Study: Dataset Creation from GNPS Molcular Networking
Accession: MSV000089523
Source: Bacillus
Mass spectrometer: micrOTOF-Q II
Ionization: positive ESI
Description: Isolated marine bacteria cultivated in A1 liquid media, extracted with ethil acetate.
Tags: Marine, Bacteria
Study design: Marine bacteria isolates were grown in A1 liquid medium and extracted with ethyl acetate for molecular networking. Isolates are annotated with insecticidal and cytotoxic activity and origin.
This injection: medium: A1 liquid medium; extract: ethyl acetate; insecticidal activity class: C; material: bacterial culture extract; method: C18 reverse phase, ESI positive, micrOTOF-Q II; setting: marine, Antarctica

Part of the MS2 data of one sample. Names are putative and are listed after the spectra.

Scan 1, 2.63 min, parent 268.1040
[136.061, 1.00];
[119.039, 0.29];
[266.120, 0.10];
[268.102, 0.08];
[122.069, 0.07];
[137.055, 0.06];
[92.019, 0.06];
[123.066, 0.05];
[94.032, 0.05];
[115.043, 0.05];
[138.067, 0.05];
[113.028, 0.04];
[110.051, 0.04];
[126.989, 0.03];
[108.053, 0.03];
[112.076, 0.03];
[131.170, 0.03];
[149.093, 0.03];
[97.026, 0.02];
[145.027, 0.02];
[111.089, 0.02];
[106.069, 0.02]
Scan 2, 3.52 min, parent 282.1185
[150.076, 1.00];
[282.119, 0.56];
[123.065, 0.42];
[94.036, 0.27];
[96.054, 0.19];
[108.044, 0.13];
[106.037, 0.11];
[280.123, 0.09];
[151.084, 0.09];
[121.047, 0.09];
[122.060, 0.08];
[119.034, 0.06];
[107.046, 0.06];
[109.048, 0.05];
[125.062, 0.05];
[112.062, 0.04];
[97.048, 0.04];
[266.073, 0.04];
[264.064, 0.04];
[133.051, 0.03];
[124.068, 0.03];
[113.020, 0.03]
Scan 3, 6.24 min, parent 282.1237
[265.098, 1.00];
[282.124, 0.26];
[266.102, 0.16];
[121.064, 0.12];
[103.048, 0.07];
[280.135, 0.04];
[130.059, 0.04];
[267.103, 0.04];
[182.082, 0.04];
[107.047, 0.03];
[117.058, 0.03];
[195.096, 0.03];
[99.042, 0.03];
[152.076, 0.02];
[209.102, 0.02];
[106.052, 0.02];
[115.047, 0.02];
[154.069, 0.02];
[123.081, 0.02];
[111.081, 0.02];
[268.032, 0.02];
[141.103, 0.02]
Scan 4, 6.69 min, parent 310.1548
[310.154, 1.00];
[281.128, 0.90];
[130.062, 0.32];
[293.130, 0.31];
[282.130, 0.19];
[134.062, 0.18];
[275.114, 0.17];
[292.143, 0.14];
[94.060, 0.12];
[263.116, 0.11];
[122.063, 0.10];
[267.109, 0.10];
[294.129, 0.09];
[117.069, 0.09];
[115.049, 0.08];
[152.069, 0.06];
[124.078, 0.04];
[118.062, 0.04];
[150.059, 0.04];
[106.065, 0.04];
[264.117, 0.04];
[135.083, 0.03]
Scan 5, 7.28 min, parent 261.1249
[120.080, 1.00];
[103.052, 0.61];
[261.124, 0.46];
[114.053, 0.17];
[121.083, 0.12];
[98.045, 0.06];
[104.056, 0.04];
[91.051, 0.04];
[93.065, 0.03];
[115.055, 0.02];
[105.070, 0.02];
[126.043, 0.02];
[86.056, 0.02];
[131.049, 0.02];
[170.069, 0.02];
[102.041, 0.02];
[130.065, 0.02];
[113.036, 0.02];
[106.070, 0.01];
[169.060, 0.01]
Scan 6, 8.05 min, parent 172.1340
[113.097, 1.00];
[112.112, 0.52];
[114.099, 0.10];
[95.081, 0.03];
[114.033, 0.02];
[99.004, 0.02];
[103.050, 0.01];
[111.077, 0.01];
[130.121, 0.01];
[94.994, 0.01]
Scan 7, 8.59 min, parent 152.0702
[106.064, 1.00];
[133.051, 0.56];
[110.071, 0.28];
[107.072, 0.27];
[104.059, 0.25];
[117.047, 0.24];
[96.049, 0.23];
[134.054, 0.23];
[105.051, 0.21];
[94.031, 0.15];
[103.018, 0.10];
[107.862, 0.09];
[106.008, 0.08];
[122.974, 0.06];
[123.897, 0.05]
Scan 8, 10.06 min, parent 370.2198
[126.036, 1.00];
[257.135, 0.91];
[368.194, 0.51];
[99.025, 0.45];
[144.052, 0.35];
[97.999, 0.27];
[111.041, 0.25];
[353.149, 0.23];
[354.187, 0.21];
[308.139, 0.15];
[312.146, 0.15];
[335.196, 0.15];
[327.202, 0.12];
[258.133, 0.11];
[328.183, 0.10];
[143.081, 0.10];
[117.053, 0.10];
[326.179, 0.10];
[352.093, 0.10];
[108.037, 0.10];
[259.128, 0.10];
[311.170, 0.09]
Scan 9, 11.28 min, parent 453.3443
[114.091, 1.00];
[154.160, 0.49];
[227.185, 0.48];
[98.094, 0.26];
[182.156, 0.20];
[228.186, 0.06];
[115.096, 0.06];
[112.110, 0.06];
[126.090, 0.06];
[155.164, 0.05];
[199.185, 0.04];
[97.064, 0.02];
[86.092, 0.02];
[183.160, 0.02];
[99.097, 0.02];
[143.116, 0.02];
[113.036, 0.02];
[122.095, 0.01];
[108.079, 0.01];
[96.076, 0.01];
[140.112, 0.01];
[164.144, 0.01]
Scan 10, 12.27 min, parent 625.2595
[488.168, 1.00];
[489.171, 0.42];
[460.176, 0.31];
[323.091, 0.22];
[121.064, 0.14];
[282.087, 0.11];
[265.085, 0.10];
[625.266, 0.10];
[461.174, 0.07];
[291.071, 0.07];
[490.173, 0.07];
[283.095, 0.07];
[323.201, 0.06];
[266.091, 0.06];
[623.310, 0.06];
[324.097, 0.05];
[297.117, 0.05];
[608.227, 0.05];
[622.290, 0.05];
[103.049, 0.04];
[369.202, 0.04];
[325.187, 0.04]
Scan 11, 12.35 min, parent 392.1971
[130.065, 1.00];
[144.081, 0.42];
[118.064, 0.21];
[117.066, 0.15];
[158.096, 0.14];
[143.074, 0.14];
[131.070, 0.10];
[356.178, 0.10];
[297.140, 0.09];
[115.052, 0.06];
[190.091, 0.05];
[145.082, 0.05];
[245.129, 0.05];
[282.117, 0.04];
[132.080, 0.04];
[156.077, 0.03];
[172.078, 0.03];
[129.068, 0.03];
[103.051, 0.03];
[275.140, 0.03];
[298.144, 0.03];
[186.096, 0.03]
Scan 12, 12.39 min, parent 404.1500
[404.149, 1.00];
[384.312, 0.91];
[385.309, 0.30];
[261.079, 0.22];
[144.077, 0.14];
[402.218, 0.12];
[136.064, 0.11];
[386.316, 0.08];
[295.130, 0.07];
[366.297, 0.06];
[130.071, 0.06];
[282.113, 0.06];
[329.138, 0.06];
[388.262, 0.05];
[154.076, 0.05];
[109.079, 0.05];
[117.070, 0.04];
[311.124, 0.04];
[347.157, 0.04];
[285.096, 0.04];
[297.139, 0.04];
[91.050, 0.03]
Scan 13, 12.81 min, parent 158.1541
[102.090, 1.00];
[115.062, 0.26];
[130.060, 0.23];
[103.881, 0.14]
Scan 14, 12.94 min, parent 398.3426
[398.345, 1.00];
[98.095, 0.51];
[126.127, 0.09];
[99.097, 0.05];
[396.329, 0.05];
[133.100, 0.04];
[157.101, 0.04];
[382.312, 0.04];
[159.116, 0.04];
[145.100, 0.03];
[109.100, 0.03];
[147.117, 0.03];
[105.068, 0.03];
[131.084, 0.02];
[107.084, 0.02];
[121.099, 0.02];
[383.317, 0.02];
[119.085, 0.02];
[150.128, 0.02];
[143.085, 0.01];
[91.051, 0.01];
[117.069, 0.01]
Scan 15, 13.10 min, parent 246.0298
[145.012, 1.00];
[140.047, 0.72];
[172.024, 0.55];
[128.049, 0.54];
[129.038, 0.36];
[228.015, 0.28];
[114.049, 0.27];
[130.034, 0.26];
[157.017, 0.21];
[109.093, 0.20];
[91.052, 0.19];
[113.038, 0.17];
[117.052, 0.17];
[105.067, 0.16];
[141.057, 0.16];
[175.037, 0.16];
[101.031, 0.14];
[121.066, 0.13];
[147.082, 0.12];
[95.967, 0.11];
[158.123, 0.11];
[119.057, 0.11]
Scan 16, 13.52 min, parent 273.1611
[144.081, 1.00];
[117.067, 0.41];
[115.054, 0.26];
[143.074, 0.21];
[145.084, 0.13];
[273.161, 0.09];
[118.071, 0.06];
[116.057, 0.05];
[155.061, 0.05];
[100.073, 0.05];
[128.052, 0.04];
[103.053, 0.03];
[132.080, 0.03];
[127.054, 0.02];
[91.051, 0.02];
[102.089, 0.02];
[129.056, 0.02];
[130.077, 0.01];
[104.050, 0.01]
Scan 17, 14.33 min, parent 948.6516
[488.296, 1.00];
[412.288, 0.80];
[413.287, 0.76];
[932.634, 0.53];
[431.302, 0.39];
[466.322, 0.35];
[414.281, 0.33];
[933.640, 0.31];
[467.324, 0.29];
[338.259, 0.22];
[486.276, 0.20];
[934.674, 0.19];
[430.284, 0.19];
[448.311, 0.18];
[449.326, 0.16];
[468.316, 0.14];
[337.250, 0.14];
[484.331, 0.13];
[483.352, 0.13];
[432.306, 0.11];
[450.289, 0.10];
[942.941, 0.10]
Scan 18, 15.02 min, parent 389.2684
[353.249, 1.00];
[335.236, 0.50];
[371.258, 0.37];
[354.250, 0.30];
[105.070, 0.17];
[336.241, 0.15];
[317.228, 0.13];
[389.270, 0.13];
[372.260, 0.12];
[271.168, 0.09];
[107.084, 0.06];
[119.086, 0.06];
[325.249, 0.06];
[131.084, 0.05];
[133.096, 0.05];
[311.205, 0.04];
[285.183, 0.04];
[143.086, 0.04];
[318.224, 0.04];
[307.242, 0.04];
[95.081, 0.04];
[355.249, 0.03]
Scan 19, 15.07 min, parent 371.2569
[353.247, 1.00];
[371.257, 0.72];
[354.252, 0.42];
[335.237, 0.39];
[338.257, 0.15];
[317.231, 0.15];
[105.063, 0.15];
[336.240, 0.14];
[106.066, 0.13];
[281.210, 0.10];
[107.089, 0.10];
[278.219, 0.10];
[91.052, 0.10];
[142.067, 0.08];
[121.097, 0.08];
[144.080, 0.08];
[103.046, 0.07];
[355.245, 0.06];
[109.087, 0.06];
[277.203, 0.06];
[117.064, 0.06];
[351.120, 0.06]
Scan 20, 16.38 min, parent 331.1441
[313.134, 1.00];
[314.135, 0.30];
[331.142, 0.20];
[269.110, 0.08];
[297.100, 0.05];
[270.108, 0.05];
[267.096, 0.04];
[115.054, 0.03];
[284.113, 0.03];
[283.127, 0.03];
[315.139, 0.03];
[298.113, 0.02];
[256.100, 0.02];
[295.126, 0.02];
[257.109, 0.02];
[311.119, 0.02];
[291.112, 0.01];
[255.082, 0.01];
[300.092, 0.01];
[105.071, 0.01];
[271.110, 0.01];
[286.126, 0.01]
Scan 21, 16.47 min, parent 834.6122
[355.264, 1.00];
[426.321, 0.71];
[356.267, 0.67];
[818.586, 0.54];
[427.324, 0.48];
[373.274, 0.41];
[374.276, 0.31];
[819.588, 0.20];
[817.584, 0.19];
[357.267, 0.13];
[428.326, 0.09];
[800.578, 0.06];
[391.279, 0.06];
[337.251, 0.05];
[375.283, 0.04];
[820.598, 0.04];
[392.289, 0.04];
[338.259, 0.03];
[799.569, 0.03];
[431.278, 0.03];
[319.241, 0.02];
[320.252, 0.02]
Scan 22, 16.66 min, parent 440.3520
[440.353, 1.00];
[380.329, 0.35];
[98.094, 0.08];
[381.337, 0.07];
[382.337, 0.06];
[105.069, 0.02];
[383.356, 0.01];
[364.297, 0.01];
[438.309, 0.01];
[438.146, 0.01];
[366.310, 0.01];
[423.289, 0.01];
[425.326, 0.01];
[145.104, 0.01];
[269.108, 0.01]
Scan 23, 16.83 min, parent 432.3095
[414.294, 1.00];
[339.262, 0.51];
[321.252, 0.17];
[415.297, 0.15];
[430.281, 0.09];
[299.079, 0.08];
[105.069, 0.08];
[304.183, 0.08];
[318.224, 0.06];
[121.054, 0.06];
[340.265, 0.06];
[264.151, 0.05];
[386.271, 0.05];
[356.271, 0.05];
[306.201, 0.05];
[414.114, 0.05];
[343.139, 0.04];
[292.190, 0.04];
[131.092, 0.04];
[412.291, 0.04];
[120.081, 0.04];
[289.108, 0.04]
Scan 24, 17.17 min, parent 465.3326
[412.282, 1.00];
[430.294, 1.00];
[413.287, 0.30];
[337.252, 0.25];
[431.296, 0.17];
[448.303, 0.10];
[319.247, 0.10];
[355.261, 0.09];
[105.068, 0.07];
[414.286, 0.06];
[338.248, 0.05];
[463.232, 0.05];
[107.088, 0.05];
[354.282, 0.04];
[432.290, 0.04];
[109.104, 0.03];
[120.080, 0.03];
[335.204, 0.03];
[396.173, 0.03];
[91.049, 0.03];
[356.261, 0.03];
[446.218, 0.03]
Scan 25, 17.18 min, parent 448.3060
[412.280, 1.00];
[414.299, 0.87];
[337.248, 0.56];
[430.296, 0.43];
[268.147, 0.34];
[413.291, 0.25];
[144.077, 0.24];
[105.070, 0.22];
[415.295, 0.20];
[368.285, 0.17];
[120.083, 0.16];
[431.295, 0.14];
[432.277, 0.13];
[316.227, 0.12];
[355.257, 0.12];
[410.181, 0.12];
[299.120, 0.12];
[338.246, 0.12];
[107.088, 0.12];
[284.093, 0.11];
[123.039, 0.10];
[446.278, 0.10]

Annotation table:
1 (268.1040): C10H14N5O4+; most likely C10H13N5O4 as [M+H]+. No structure assigned. Class: Purine nucleosides.
Ranked candidates for C10H13N5O4 [M+H]+: Adenosine, Nc1ncnc2c1ncn2C1OC(CO)C(O)C1O: 0.30; Nc1ncnc2c1ncn2C(CO)OC(C=O)CO: 0.05; 4-(6-aminopurin-9-yl)-2-(hydroxymethyl)oxolane-3,4-diol, Nc1ncnc2c1ncn2C1(O)COC(CO)C1O: 0.05; 2-(hydroxymethyl)-5-(2-imino-1H-purin-9-yl)oxolane-3,4-diol, N=c1nc2c(c[nH]1)ncn2C1OC(CO)C(O)C1O: 0.03; something else: 0.57
Peaks: 268.102 = C10H14N5O4+ (precursor); 137.055 = C3H9N2O4+ (C7H5N3 lost); 136.061 = C5H6N5+ (C5H8O4 lost); 122.069 = C6H8N3+ (C4H6N2O4 lost)
2 (282.1185): Tentative: N6-Methyladenosine (C11H15N5O4, [M+H]+), CNc1ncnc2c1ncn2C1OC(CO)C(O)C1O, or a close isomer. Ambiguous: 1-Methyladenosine (Cn1cnc2c(ncn2C2OC(CO)C(O)C2O)c1=N) fits too. Compound class: Nucleosides, nucleotides, and analogues > Purine nucleosides.
Peaks: 282.119 = C11H16N5O4+ (precursor); 133.051 = C6H5N4+ (C5H11NO4 lost); 108.044 = C6H6NO+ (C5H10N4O3 lost); 96.054 = C4H6N3+ (C7H10N2O4 lost)
3 (282.1237): C16H16N3O2+; most likely C16H15N3O2 as [M+H]+. No structure assigned.
Peaks: 282.124 = C16H16N3O2+ (precursor); 265.098 = C16H13N2O2+ (NH3 lost); 130.059 = C4H8N3O2+ (C12H8 lost); 121.064 = C8H9O+ (C8H7N3O lost); 103.048 = C3H7N2O2+ (C13H9N lost)
4 (310.1548): C18H20N3O2+; most likely C18H19N3O2 as [M+H]+. No structure assigned. Confidence 0.89.
Peaks: 310.154 = C18H20N3O2+ (precursor); 293.130 = C18H17N2O2+ (NH3 lost); 292.143 = C18H18N3O+ (H2O lost); 281.128 = C17H17N2O2+ (CH3N lost); 275.114 = C18H15N2O+ (H2O + NH3 lost); 267.109 = C16H15N2O2+ (C2H5N lost); 263.116 = C17H15N2O+ (CH5NO lost); 152.069 = C8H10NO2+ (C10H10N2 lost); 130.062 = C4H8N3O2+ (C14H12 lost); 118.062 = C3H8N3O2+ (C15H12 lost); 117.069 = C9H9+ (C9H11N3O2 lost); 115.049 = C4H7N2O2+ (C14H13N lost); 106.065 = C7H8N+
5 (261.1249): C14H17N2O3+; most likely C14H16N2O3 as [M+H]+. No structure assigned. Confidence 0.79.
Peaks: 261.124 = C14H17N2O3+ (precursor); 120.080 = C8H10N+ (C6H7NO3 lost); 114.053 = C5H8NO2+ (C9H9NO lost); 103.052 = C8H7+ (C6H10N2O3 lost); 91.051 = C2H7N2O2+ (C12H10O lost)
6 (172.1340): C9H18NO2+; most likely C9H17NO2 as [M+H]+. No structure assigned.
Peaks: 113.097 = C7H13O+ (C2H5NO lost); 112.112 = C7H14N+ (C2H4O2 lost)
7 (152.0702): C8H10NO2+; most likely C8H9NO2 as [M+H]+. No structure assigned. Confidence 0.96.
Ranked candidates for C8H9NO2 [M+H]+: N-Phenylglycine, O=C(O)CNc1ccccc1: 0.16; 2-Amino-3-methylbenzoic acid, Cc1cccc(C(=O)O)c1N: 0.05; something else: 0.79
Peaks: 106.064 = C7H8N+ (CH2O2 lost)
8 (370.2198): No confident match or formula.
9 (453.3443): Ion formula C24H45N4O4+; adduct and structure open. Class: Carboxylic acids and derivatives. Confidence 0.96.
Ranked candidates for C12H22N2O2 [2M+H]+: Cyclo(L-leucyl-leucyl), CC(C)CC1NC(=O)C(CC(C)C)NC1=O: 0.30; Cyclo-(Leu-Ile), CCC(C)C1N=C(O)C(CC(C)C)N=C1O: 0.03; something else: 0.67
Peaks: 227.185 = C11H23N4O+; 154.160 = C10H20N+; 126.090 = C7H12NO+; 114.091 = C6H12NO+; 112.110 = C7H14N+
10 (625.2595): C36H37N2O8+; most likely C36H36N2O8 as [M+H]+. No structure assigned. Confidence 0.96.
Ranked candidates for C36H36N2O8 [M+H]+: Cannabisin D, COc1cc(C2c3cc(O)c(OC)cc3C=C(C(=O)NCCc3ccc(O)cc3)C2C(=O)NCCc2ccc(O)cc2)ccc1O: 0.11; COc1cc(C2c3cc(O)c(OC)cc3C(=CC(=O)NCCc3ccc(O)cc3)C2C(=O)NCCc2ccc(O)cc2)ccc1O: 0.05; Grossamide or its isomer, COc1cc(C2Oc3c(OC)cc(C=CC(=O)NCCc4ccc(O)cc4)cc3C2C(=O)NCCc2ccc(O)cc2)ccc1O: 0.03; COc1cc(C=C(C(=O)NCCc2ccc(O)cc2)C(=Cc2ccc(O)c(OC)c2)C(=O)NCCc2ccc(O)cc2)ccc1O: 0.03; something else: 0.78
Peaks: 608.227 = C36H34NO8+ (NH3 lost); 488.168 = C28H26NO7+ (C8H11NO lost); 461.174 = C31H25O4+ (C5H12N2O4 lost); 460.176 = C27H26NO6+ (C9H11NO2 lost); 323.201 = C22H27O2+; 323.091 = C19H15O5+; 283.095 = C17H15O4+; 265.085 = C17H13O3+; 121.064 = C8H9O+; 103.049 = C3H7N2O2+
11 (392.1971): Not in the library, but it fragments like 3-(1H-indol-3-yl)-2-[4-(1H-indol-3-yl)butanamido]propanoic acid (O=C(CCCc1c[nH]c2ccccc12)NC(Cc1c[nH]c2ccccc12)C(=O)O) offset by +2.0157 = +H2. (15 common, 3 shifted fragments) Formula C23H25N3O3, [M+H]+. Treat the relationship as a lead only.
Peaks: 158.096 = C11H12N+; 156.077 = C6H10N3O2+; 144.081 = C10H10N+; 132.080 = C9H10N+; 130.065 = C9H8N+; 129.068 = C10H9+; 118.064 = C8H8N+; 117.066 = C4H9N2O2+; 103.051 = C3H7N2O2+
12 (404.1500): No annotation.
13 (158.1541): C9H20NO+; most likely C9H19NO as [M+H]+. No structure assigned. Confidence 0.91.
Peaks: 102.090 = C5H12NO+ (C4H8 lost)
14 (398.3426): Tentative: Solanidine (C27H43NO, [M+H]+), C12CCC3(C)C(CC4C3C(C)C3CCC(C)CN34)C1CC=C1CC(O)CCC12C, or a close isomer. Class: Steroids and steroid derivatives.
Peaks: 382.312 = C26H40NO+ (CH4 lost); 159.116 = C12H15+; 157.101 = C12H13+; 147.117 = C11H15+; 145.100 = C11H13+; 133.100 = C10H13+; 131.084 = C10H11+; 126.127 = C8H16N+; 121.099 = C9H13+; 119.085 = C9H11+; 109.100 = C8H13+; 107.084 = C8H11+; 98.095 = C6H12N+
15 (246.0298): Not annotated.
16 (273.1611): C16H21N2O2+; most likely C16H20N2O2 as [M+H]+. No structure assigned. Class: Indoles and derivatives.
Peaks: 273.161 = C16H21N2O2+ (precursor); 155.061 = C10H7N2+ (C6H14O2 lost); 144.081 = C10H10N+ (C6H11NO2 lost); 117.067 = C4H9N2O2+ (C12H12 lost); 115.054 = C9H7+ (C7H14N2O2 lost); 100.073 = C5H10NO+ (C11H11NO lost)
17 (948.6516): glycocholic acid, CC(CCC(=O)NCC(=O)O)C1CCC2C3C(O)CC4CC(O)CCC4(C)C3CC(O)C12C or a close isomer (C26H43NO6, [2M+NH4]+). Class: Steroids and steroid derivatives. Another ion of the same compound would help confirm this. Confidence 0.91.
Peaks: 449.326 = C27H45O5+; 430.284 = C28H36N3O+; 412.288 = C19H42NO8+; 338.259 = C22H32N3+
18 (389.2684): Ion formula C24H37O4+; adduct and structure open. Class: Steroids and steroid derivatives.
Peaks: 389.270 = C24H37O4+ (precursor); 371.258 = C24H35O3+ (H2O lost); 353.249 = C24H33O2+ (2 H2O lost); 335.236 = C24H31O+ (3 H2O lost); 325.249 = C23H33O+ (CH2O2 + H2O lost); 317.228 = C24H29+ (H8O4 lost); 307.242 = C23H31+ (CH6O4 lost); 285.183 = C19H25O2+ (C5H12O2 lost); 271.168 = C18H23O2+ (C6H14O2 lost); 143.086 = C11H11+; 131.084 = C10H11+; 119.086 = C9H11+; 107.084 = C8H11+; 105.070 = C8H9+
19 (371.2569): Ion formula C24H35O3+; adduct and structure open. Class: Steroids and steroid derivatives.
Peaks: 371.257 = C24H35O3+ (precursor); 353.247 = C24H33O2+ (H2O lost); 335.237 = C24H31O+ (2 H2O lost); 281.210 = C17H29O3+ (C7H6 lost); 91.052 = C7H7+
20 (331.1441): C14H16FN8O+ fits the precursor and fragments; [M+H]+ of C14H15FN8O. Structure not assigned.
Peaks: 331.142 = C14H16FN8O+ (precursor); 313.134 = C14H14FN8+ (H2O lost); 297.100 = C13H10FN8+ (CH6O lost); 270.108 = C12H12N7O+ (C2H4FN lost)
21 (834.6122): Ion formula C48H84NO10+; adduct and structure open. Class: Steroids and steroid derivatives.
Peaks: 820.598 = C47H82NO10+ (CH2 lost); 817.584 = C48H81O10+ (NH3 lost); 426.321 = C24H44NO5+; 391.279 = C24H39O4+; 373.274 = C24H37O3+; 355.264 = C24H35O2+; 337.251 = C24H33O+
22 (440.3520): C29H46NO2+; most likely C29H45NO2 as [M+H]+. No structure assigned. Confidence 0.97.
Ranked candidates for C29H45NO2 [M+H]+: CC(=O)OC1CCC2(C)C(=CCC3C2CCC2(C)C3CC3C2C(C)C2CCC(C)CN23)C1: 0.10; CC(=O)OC1CC2C3CC=C4CC=CCC4(C)C3CCC2(C)C1C(C)C1CCC(C)CN1 (in silico): 0.03; something else: 0.87
Peaks: 440.353 = C29H46NO2+ (precursor); 380.329 = C27H42N+ (C2H4O2 lost); 105.069 = C8H9+
23 (432.3095): Ion formula C26H42NO4+; adduct and structure open. Confidence 0.98.
Peaks: 414.294 = C26H40NO3+ (H2O lost); 386.271 = C24H36NO3+ (C2H6O lost); 306.201 = C18H28NO3+ (C8H14O lost); 292.190 = C17H26NO3+ (C9H16O lost); 120.081 = C8H10N+; 105.069 = C8H9+
24 (465.3326): C26H45N2O5+; most likely C26H41NO5 as [M+NH4]+. No structure assigned. Class: Steroids and steroid derivatives.
Peaks: 448.303 = C26H42NO5+ (NH3 lost); 430.294 = C26H40NO4+ (H2O + NH3 lost); 412.282 = C26H38NO3+ (2 H2O + NH3 lost); 338.248 = C23H32NO+ (C3H13NO4 lost); 337.252 = C24H33O+ (C2H12N2O4 lost); 319.247 = C17H35O5+ (C9H10N2 lost); 105.068 = C8H9+
25 (448.3060): Ion formula C26H42NO5+; adduct and structure open. Class: Steroids and steroid derivatives. Confidence 0.98.
Peaks: 432.277 = C25H38NO5+ (CH4 lost); 430.296 = C26H40NO4+ (H2O lost); 412.280 = C26H38NO3+ (2 H2O lost); 355.257 = C24H35O2+ (C2H7NO3 lost); 338.246 = C23H32NO+ (C3H10O4 lost); 337.248 = C24H33O+ (C2H9NO4 lost); 316.227 = C20H30NO2+ (C6H12O3 lost); 105.070 = C8H9+
